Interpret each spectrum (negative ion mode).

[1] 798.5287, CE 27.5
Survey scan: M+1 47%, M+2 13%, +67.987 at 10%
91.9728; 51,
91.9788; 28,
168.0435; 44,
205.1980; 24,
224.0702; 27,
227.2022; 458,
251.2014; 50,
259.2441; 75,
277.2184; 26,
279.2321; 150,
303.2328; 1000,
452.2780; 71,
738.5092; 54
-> Fragment formulas: 303.2328 C20H31O2-, 279.2321 C18H31O2-, 259.2441 C19H31-, 227.2022 C14H27O2-. Fragments are those of a phosphatidylcholine. Mass fits PC 14:0_20:4, C42H76NO8P, as [M+HCOO]-. RT 7.3 min.

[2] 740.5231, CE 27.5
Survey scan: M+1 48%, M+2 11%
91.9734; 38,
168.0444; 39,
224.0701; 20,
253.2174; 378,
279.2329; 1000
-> Peaks explained: 279.2329 C18H31O2-, 253.2174 C16H29O2-. Likely formula C41H76NO8P ([M-H]-, ion C41H75NO8P-). Class: Glycerophospholipids. RT 7.7 min.

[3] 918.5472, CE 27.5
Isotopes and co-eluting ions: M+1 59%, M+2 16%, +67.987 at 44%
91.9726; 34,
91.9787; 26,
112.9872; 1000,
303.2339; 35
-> Composition C48H82NNaO12P-; not identified further. Another ion of the same compound would help confirm this. RT 7.7 min.

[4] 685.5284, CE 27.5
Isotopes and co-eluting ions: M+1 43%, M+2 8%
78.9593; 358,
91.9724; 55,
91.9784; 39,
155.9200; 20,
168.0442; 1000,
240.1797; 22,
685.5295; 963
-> Assigned ions: 168.0442 C4H11NO4P-, 78.9593 O3P-. Lipid SM 33:2;O2 (C38H75N2O6P, [M-H]-); chains and positions are not fixed. RT 7.2 min.

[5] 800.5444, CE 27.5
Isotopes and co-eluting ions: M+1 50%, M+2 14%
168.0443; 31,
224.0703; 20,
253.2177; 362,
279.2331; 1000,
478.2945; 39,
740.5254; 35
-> Fragment formulas: 279.2331 C18H31O2-, 253.2177 C16H29O2-. [M+HCOO]- of PC 16:1_18:2, C42H78NO8P (rule-based lipid annotation). Double-bond positions are not determined. RT 7.6 min.

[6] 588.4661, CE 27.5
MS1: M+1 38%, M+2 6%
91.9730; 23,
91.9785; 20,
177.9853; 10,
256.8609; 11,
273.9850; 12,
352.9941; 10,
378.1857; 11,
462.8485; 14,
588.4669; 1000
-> Not annotated. RT 7.4 min.

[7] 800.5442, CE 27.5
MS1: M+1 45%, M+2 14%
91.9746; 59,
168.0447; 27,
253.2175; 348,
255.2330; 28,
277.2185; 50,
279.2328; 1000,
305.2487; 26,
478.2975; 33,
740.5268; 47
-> Peaks explained: 740.5268 C41H75NO8P-, 279.2328 C18H31O2-, 277.2185 C18H29O2-, 253.2175 C16H29O2-. Lipid: PC 16:1_18:2 (C42H78NO8P, [M+HCOO]-). RT 8.0 min.

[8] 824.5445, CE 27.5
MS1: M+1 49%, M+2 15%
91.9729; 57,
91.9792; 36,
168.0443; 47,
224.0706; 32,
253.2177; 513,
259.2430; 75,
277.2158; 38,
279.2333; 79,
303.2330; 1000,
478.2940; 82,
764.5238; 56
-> Main product ions: 303.2330 C20H31O2-, 253.2177 C16H29O2-. Head-group and chain ions give phosphatidylcholine: PC 16:1_20:4, C44H78NO8P, [M+HCOO]-. RT 7.7 min.

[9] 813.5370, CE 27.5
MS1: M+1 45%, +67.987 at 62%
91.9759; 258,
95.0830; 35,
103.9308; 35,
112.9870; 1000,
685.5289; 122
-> Composition C41H79N2NaO10P-; not identified further. Another ion of the same compound would help confirm this. RT 7.2 min.

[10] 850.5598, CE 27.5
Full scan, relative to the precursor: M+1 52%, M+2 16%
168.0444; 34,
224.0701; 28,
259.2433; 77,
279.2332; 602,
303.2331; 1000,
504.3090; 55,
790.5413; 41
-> Assigned ions: 790.5413 C45H77NO8P-, 504.3090 C25H47NO7P-, 303.2331 C20H31O2-, 279.2332 C18H31O2-, 259.2433 C19H31-. phosphatidylcholine; PC 18:2_20:4; C46H80NO8P; [M+HCOO]-. Chain lengths come from the fragments; sn-positions and double-bond positions are open. RT 7.7 min.

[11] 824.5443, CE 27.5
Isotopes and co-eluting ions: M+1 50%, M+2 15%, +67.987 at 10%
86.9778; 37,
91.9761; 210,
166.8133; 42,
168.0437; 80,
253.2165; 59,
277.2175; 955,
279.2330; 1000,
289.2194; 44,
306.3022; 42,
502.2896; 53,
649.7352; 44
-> Peaks explained: 279.2330 C18H31O2-, 277.2175 C18H29O2-. Lipid PC 36:5 (C44H78NO8P, [M+HCOO]-); chains and positions are not fixed. RT 7.3 min.

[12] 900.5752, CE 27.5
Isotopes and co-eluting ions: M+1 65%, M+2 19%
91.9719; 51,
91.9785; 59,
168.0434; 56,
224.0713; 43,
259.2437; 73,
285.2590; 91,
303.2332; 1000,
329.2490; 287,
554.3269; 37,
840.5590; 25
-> Fragments: 329.2490 C22H33O2-, 303.2332 C20H31O2-. Likely formula C50H82NO8P ([M+HCOO]-, ion C51H83NO10P-). RT 8.0 min.

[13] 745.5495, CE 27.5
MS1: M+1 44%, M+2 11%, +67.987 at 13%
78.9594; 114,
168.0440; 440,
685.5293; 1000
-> Assigned ions: 685.5293 C38H74N2O6P-, 168.0440 C4H11NO4P-, 78.9594 O3P-. Lipid SM 34:2;O2 (C39H77N2O6P, [M+HCOO]-); chains and positions are not fixed. RT 7.2 min.

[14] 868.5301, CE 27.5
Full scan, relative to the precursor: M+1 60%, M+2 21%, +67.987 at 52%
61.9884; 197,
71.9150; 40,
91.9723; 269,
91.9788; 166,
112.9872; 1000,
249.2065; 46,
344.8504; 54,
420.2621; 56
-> Composition C44H80NNaO12P-; not identified further. Another ion of the same compound would help confirm this. RT 7.7 min.

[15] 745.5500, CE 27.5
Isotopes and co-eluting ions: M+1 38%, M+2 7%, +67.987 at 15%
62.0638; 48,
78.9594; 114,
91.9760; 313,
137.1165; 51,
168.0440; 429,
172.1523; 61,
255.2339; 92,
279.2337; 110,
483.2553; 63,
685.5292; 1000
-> Main product ions: 685.5292 C38H74N2O6P-, 168.0440 C4H11NO4P-, 78.9594 O3P-. Level 3: SM 34:2;O2 | C39H77N2O6P | [M+HCOO]-. RT 7.6 min.

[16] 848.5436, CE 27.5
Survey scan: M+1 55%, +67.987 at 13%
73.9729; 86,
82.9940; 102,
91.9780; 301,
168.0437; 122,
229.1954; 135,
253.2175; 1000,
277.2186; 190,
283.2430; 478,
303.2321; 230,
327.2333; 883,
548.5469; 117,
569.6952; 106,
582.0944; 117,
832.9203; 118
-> Fragment formulas: 303.2321 C20H31O2-, 283.2430 C21H31-, 253.2175 C16H29O2-. Likely formula C46H78NO8P ([M+HCOO]-, ion C47H79NO10P-). Class: Glycerophospholipids. RT 7.3 min.

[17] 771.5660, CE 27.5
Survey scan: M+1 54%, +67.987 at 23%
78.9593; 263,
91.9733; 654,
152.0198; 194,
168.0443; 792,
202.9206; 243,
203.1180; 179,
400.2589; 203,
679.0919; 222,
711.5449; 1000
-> Main product ions: 711.5449 C40H76N2O6P-, 168.0443 C4H11NO4P-, 78.9593 O3P-. Level 3: SM 36:3;O2 | C41H79N2O6P | [M+HCOO]-. RT 7.6 min.

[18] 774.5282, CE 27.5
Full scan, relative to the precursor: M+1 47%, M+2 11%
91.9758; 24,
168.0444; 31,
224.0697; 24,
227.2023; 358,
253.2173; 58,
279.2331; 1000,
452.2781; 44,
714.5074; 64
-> Head-group and chain ions give phosphatidylcholine: PC 14:0_18:2, C40H76NO8P, [M+HCOO]-. RT 7.5 min.

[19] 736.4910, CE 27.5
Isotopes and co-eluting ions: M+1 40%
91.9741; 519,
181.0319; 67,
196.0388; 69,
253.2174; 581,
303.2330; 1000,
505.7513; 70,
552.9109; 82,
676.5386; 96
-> Fragment formulas: 303.2330 C20H31O2-, 253.2174 C16H29O2-, 196.0388 C5H11NO5P-. [M-H]- of PE 16:1_20:4, C41H72NO8P (rule-based lipid annotation). RT 7.8 min.

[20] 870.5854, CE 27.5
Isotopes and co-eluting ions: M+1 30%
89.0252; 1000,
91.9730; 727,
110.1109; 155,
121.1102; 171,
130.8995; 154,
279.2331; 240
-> Unassigned. RT 8.1 min.

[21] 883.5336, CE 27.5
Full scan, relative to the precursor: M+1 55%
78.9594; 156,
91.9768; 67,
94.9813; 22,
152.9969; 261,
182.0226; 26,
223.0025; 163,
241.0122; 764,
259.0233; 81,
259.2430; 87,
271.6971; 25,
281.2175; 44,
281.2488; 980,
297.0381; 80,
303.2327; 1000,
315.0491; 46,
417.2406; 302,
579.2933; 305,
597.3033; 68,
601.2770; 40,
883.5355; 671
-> Fragment formulas: 303.2327 C20H31O2-, 281.2488 C18H33O2-, 241.0122 C6H10O8P-. Fragments are those of a phosphatidylinositol. Mass fits PI 18:1_20:4, C47H81O13P, as [M-H]-. RT 7.9 min.

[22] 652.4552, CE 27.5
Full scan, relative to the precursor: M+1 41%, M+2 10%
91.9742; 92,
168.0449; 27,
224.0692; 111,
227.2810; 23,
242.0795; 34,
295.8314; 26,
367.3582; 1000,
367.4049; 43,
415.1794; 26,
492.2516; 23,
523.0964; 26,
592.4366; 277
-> Main product ions: 592.4366 C31H63NO7P-, 367.3582 C24H47O2-, 224.0692 C7H15NO5P-. [M+HCOO]- of LPC 24:0, C32H66NO7P (rule-based lipid annotation). The spectrum gives chain length, not branching or attachment site. RT 7.4 min.

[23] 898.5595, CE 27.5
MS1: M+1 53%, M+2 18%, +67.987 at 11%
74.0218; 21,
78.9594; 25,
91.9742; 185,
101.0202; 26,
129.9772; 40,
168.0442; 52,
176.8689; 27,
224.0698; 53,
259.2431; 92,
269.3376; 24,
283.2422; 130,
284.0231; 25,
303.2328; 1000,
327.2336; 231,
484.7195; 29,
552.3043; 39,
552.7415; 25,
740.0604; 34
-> Fragments: 303.2328 C20H31O2-, 283.2422 C21H31-. Likely formula C50H80NO8P ([M+HCOO]-, ion C51H81NO10P-). RT 7.1 min.

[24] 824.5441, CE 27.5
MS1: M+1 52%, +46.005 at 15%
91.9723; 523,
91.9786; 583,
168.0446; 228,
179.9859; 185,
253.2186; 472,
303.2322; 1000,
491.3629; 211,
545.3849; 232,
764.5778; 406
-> Lipid PC 36:5 (C44H78NO8P, [M+HCOO]-); chains and positions are not fixed. RT 8.1 min.

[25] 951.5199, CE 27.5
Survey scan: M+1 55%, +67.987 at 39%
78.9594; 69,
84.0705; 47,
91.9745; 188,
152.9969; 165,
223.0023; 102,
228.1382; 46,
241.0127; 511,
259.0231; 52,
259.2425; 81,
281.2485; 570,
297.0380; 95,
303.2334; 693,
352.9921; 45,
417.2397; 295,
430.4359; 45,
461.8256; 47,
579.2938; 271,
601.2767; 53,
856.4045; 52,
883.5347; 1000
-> Lipid PI 38:5 (C47H81O13P, [M-H+HCOONa]-); chains and positions are not fixed. Another ion of the same compound would help confirm this. RT 8.1 min.

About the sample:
Sample origin: Mus musculus
Instrument: Thermo Q Exactive Orbitrap
Study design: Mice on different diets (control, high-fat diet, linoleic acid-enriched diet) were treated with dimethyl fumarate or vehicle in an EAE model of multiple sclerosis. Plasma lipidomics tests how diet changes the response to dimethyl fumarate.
Medium: high-fat diet
Material: blood plasma
Treatment: dimethyl fumarate
This injection: diet: HFD; sample source: Plasma
Title: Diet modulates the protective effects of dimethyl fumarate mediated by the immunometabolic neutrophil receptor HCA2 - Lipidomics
